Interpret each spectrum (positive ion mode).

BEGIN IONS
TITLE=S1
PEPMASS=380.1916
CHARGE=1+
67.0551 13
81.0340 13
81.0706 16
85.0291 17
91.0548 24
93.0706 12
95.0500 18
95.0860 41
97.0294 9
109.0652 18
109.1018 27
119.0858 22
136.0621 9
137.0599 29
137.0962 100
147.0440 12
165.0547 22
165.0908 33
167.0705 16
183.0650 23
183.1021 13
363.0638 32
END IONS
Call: Likely formula C16H26O9 ([M+NH4]+, ion C16H30NO9+). Confidence 0.98. Collision energy 27.5.
Annotated peaks: 67.0551 = C5H7+; 81.0340 = C5H5O+; 81.0706 = C6H9+; 85.0291 = C4H5O2+; 91.0548 = C7H7+; 93.0706 = C7H9+; 95.0500 = C6H7O+; 95.0860 = C7H11+; 97.0294 = C5H5O2+; 109.0652 = C7H9O+; 109.1018 = C8H13+; 119.0858 = C9H11+; 137.0599 = C8H9O2+; 137.0962 = C9H13O+; 147.0440 = C9H7O2+; 165.0547 = C9H9O3+; 165.0908 = C10H13O2+; 167.0705 = C9H11O3+; 183.0650 = C9H11O4+ (C7H19NO5 lost); 183.1021 = C10H15O3+ (C6H15NO6 lost)

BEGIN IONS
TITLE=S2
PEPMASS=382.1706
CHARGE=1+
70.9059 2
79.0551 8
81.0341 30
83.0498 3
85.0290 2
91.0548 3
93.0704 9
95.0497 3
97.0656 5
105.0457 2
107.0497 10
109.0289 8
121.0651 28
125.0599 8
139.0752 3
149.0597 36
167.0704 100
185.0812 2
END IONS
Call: Likely formula C15H24O10 ([M+NH4]+, ion C15H28NO10+). Class: Prenol lipids. Confidence 0.98. Collision energy 27.5.
Structure candidates for C15H24O10 [M+NH4]+, most likely first: Harpagide, CC1(O)CC(O)C2(O)C=COC(OC3OC(CO)C(O)C(O)C3O)C12 (0.15); CC1(O)C(O)CC2(O)C=COC(OC3OC(CO)C(O)C(O)C3O)C21 (0.03); other (0.82)
Annotated peaks: 79.0551 = C6H7+; 81.0341 = C5H5O+; 93.0704 = C7H9+; 97.0656 = C6H9O+; 107.0497 = C7H7O+; 109.0289 = C6H5O2+; 121.0651 = C8H9O+; 125.0599 = C7H9O2+; 149.0597 = C9H9O2+; 167.0704 = C9H11O3+

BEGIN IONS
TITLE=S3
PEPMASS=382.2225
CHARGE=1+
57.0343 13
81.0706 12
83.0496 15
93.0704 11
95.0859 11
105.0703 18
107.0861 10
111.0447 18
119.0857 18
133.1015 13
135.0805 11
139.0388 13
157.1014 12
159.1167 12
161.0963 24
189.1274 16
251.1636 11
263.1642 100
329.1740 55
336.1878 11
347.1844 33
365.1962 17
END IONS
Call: Likely formula C20H28O6 ([M+NH4]+, ion C20H32NO6+). Confidence 0.99. Collision energy 27.5.
Structure candidates for C20H28O6 [M+NH4]+, most likely first: Terpentecin, CC1=CCCC2C1(C)C(=O)C(O)C(C)C2(C)CC(O)C1(C(=O)C=O)CO1 (0.10); CC12CCCC34COC(C)(CC(OC1=O)C23)C41CCC2(COC(O)C2)O1 (0.04); other (0.86)
Annotated peaks: 57.0343 = C3H5O+; 81.0706 = C6H9+; 83.0496 = C5H7O+; 93.0704 = C7H9+; 95.0859 = C7H11+; 105.0703 = C8H9+; 107.0861 = C8H11+; 111.0447 = C6H7O2+; 119.0857 = C9H11+; 133.1015 = C10H13+; 135.0805 = C9H11O+; 139.0388 = C7H7O3+; 157.1014 = C12H13+; 159.1167 = C12H15+; 161.0963 = C11H13O+; 189.1274 = C13H17O+ (C7H15NO5 lost); 251.1636 = C15H23O3+ (C5H9NO3 lost); 263.1642 = C16H23O3+ (C4H9NO3 lost); 365.1962 = C20H29O6+ (NH3 lost)

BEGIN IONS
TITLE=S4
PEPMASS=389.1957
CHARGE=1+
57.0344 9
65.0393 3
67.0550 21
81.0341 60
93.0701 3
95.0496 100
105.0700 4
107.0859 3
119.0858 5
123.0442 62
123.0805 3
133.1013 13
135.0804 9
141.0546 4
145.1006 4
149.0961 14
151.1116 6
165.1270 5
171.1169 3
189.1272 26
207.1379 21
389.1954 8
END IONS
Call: Composition C22H29O6+; not identified further. Confidence 0.99. Collision energy 27.5.
Annotated peaks: 57.0344 = C3H5O+; 67.0550 = C5H7+; 81.0341 = C5H5O+; 95.0496 = C6H7O+; 105.0700 = C8H9+; 119.0858 = C9H11+; 123.0442 = C7H7O2+; 133.1013 = C10H13+; 135.0804 = C9H11O+; 149.0961 = C10H13O+; 151.1116 = C10H15O+; 165.1270 = C11H17O+; 189.1272 = C13H17O+; 207.1379 = C13H19O2+ (C9H10O4 lost); 389.1954 = C22H29O6+ (precursor)

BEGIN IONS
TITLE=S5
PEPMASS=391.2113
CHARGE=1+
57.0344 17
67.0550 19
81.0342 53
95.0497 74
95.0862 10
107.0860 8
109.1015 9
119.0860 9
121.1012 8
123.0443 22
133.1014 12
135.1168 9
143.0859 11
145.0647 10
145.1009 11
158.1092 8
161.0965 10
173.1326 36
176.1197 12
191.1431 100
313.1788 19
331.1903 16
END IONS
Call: Likely formula C22H30O6 ([M+H]+, ion C22H31O6+). Confidence 0.93. Collision energy 27.5.
Annotated peaks: 57.0344 = C3H5O+; 67.0550 = C5H7+; 81.0342 = C5H5O+; 95.0497 = C6H7O+; 95.0862 = C7H11+; 107.0860 = C8H11+; 109.1015 = C8H13+; 119.0860 = C9H11+; 121.1012 = C9H13+; 123.0443 = C7H7O2+; 133.1014 = C10H13+; 135.1168 = C10H15+; 143.0859 = C11H11+; 145.0647 = C10H9O+; 145.1009 = C11H13+; 161.0965 = C11H13O+; 173.1326 = C13H17+; 176.1197 = C12H16O+•; 191.1431 = C13H19O+; 331.1903 = C20H27O4+ (C2H4O2 lost)

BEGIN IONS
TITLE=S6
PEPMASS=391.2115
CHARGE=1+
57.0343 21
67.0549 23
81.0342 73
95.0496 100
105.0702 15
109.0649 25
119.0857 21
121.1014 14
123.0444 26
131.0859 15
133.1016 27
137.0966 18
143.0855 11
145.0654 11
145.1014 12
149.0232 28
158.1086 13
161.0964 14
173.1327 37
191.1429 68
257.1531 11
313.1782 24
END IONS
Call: Likely formula C22H30O6 ([M+H]+, ion C22H31O6+). Confidence 0.93. Collision energy 27.5.
Annotated peaks: 57.0343 = C3H5O+; 67.0549 = C5H7+; 81.0342 = C5H5O+; 95.0496 = C6H7O+; 105.0702 = C8H9+; 109.0649 = C7H9O+; 119.0857 = C9H11+; 121.1014 = C9H13+; 123.0444 = C7H7O2+; 131.0859 = C10H11+; 133.1016 = C10H13+; 137.0966 = C9H13O+; 143.0855 = C11H11+; 145.0654 = C10H9O+; 145.1014 = C11H13+; 149.0232 = C8H5O3+; 158.1086 = C12H14+•; 161.0964 = C11H13O+; 173.1327 = C13H17+; 191.1429 = C13H19O+; 257.1531 = C17H21O2+ (C5H10O4 lost)

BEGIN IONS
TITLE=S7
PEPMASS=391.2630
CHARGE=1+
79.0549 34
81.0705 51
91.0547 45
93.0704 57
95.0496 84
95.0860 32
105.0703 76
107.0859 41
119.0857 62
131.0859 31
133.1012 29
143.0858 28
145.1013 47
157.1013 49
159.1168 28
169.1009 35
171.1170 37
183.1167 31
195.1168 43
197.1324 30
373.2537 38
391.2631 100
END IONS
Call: Best ion formula, uncertain: C27H35O2+. Confidence 0.81. Collision energy 27.5.
Annotated peaks: 79.0549 = C6H7+; 81.0705 = C6H9+; 91.0547 = C7H7+; 93.0704 = C7H9+; 95.0496 = C6H7O+; 95.0860 = C7H11+; 105.0703 = C8H9+; 107.0859 = C8H11+; 119.0857 = C9H11+; 131.0859 = C10H11+; 133.1012 = C10H13+; 143.0858 = C11H11+; 145.1013 = C11H13+; 157.1013 = C12H13+; 159.1168 = C12H15+; 169.1009 = C13H13+; 171.1170 = C13H15+; 183.1167 = C14H15+; 195.1168 = C15H15+ (C12H20O2 lost); 197.1324 = C15H17+ (C12H18O2 lost); 373.2537 = C27H33O+ (H2O lost); 391.2631 = C27H35O2+ (precursor)

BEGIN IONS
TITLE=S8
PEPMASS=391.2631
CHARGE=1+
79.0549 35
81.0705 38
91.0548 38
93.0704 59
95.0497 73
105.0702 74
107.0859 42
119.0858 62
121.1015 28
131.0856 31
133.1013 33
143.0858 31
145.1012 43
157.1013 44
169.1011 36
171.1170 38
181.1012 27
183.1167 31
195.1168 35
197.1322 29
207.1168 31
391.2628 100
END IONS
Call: Best ion formula, uncertain: C27H35O2+. Confidence 0.81. Collision energy 27.5.
Annotated peaks: 79.0549 = C6H7+; 81.0705 = C6H9+; 91.0548 = C7H7+; 93.0704 = C7H9+; 95.0497 = C6H7O+; 105.0702 = C8H9+; 107.0859 = C8H11+; 119.0858 = C9H11+; 121.1015 = C9H13+; 131.0856 = C10H11+; 133.1013 = C10H13+; 143.0858 = C11H11+; 145.1012 = C11H13+; 157.1013 = C12H13+; 169.1011 = C13H13+; 171.1170 = C13H15+; 181.1012 = C14H13+; 183.1167 = C14H15+; 195.1168 = C15H15+ (C12H20O2 lost); 197.1322 = C15H17+ (C12H18O2 lost); 207.1168 = C16H15+ (C11H20O2 lost); 391.2628 = C27H35O2+ (precursor)

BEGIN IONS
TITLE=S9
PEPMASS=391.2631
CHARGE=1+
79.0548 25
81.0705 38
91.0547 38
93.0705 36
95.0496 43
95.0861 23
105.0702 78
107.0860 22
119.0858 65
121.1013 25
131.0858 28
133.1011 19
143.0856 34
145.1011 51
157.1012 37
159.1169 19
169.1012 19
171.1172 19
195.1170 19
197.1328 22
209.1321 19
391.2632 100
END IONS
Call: Best ion formula, uncertain: C27H35O2+. Confidence 0.81. Collision energy 27.5.
Annotated peaks: 79.0548 = C6H7+; 81.0705 = C6H9+; 91.0547 = C7H7+; 93.0705 = C7H9+; 95.0496 = C6H7O+; 95.0861 = C7H11+; 105.0702 = C8H9+; 107.0860 = C8H11+; 119.0858 = C9H11+; 121.1013 = C9H13+; 131.0858 = C10H11+; 133.1011 = C10H13+; 143.0856 = C11H11+; 145.1011 = C11H13+; 157.1012 = C12H13+; 159.1169 = C12H15+; 169.1012 = C13H13+; 171.1172 = C13H15+; 195.1170 = C15H15+ (C12H20O2 lost); 197.1328 = C15H17+ (C12H18O2 lost); 209.1321 = C16H17+ (C11H18O2 lost); 391.2632 = C27H35O2+ (precursor)

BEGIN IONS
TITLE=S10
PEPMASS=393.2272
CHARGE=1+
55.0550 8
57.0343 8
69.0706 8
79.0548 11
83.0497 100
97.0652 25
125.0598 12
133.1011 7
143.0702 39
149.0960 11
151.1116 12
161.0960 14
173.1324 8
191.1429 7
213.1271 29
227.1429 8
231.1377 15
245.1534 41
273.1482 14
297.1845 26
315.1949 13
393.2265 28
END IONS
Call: Composition C22H33O6+; not identified further. Confidence 0.99. Collision energy 27.5.
Annotated peaks: 55.0550 = C4H7+; 57.0343 = C3H5O+; 69.0706 = C5H9+; 79.0548 = C6H7+; 83.0497 = C5H7O+; 97.0652 = C6H9O+; 125.0598 = C7H9O2+; 133.1011 = C10H13+; 143.0702 = C7H11O3+; 149.0960 = C10H13O+; 151.1116 = C10H15O+; 161.0960 = C11H13O+; 173.1324 = C13H17+; 191.1429 = C13H19O+; 213.1271 = C15H17O+ (C7H16O5 lost); 227.1429 = C16H19O+ (C6H14O5 lost); 231.1377 = C15H19O2+ (C7H14O4 lost); 245.1534 = C16H21O2+ (C6H12O4 lost); 273.1482 = C17H21O3+ (C5H12O3 lost); 297.1845 = C20H25O2+ (C2H8O4 lost); 315.1949 = C20H27O3+ (C2H6O3 lost); 393.2265 = C22H33O6+ (precursor)

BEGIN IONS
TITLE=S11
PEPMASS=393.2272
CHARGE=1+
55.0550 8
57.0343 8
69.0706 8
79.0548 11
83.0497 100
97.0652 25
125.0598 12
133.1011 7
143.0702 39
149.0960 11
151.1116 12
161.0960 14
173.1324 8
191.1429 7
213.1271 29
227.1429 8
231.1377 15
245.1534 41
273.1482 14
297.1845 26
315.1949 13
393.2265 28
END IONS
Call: Composition C22H33O6+; not identified further. Confidence 0.99. Collision energy 27.5.
Annotated peaks: 55.0550 = C4H7+; 57.0343 = C3H5O+; 69.0706 = C5H9+; 79.0548 = C6H7+; 83.0497 = C5H7O+; 97.0652 = C6H9O+; 125.0598 = C7H9O2+; 133.1011 = C10H13+; 143.0702 = C7H11O3+; 149.0960 = C10H13O+; 151.1116 = C10H15O+; 161.0960 = C11H13O+; 173.1324 = C13H17+; 191.1429 = C13H19O+; 213.1271 = C15H17O+ (C7H16O5 lost); 227.1429 = C16H19O+ (C6H14O5 lost); 231.1377 = C15H19O2+ (C7H14O4 lost); 245.1534 = C16H21O2+ (C6H12O4 lost); 273.1482 = C17H21O3+ (C5H12O3 lost); 297.1845 = C20H25O2+ (C2H8O4 lost); 315.1949 = C20H27O3+ (C2H6O3 lost); 393.2265 = C22H33O6+ (precursor)

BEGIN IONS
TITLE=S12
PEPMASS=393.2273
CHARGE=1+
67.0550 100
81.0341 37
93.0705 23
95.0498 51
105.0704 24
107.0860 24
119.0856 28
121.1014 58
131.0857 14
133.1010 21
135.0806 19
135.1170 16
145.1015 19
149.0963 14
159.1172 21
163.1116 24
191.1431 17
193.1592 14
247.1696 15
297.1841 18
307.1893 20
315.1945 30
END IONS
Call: Composition C22H33O6+; not identified further. Confidence 1.00. Collision energy 27.5.
Annotated peaks: 67.0550 = C5H7+; 81.0341 = C5H5O+; 93.0705 = C7H9+; 95.0498 = C6H7O+; 105.0704 = C8H9+; 107.0860 = C8H11+; 119.0856 = C9H11+; 121.1014 = C9H13+; 131.0857 = C10H11+; 133.1010 = C10H13+; 135.0806 = C9H11O+; 135.1170 = C10H15+; 145.1015 = C11H13+; 149.0963 = C10H13O+; 159.1172 = C12H15+; 163.1116 = C11H15O+; 191.1431 = C13H19O+; 193.1592 = C13H21O+; 247.1696 = C16H23O2+ (C6H10O4 lost)

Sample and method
Source given for the study: Leonurus japonicus
Acquired on: Q Exactive
Project: Reference metabolome of Leonurus japonicus, several tissues, redundant spectra removed
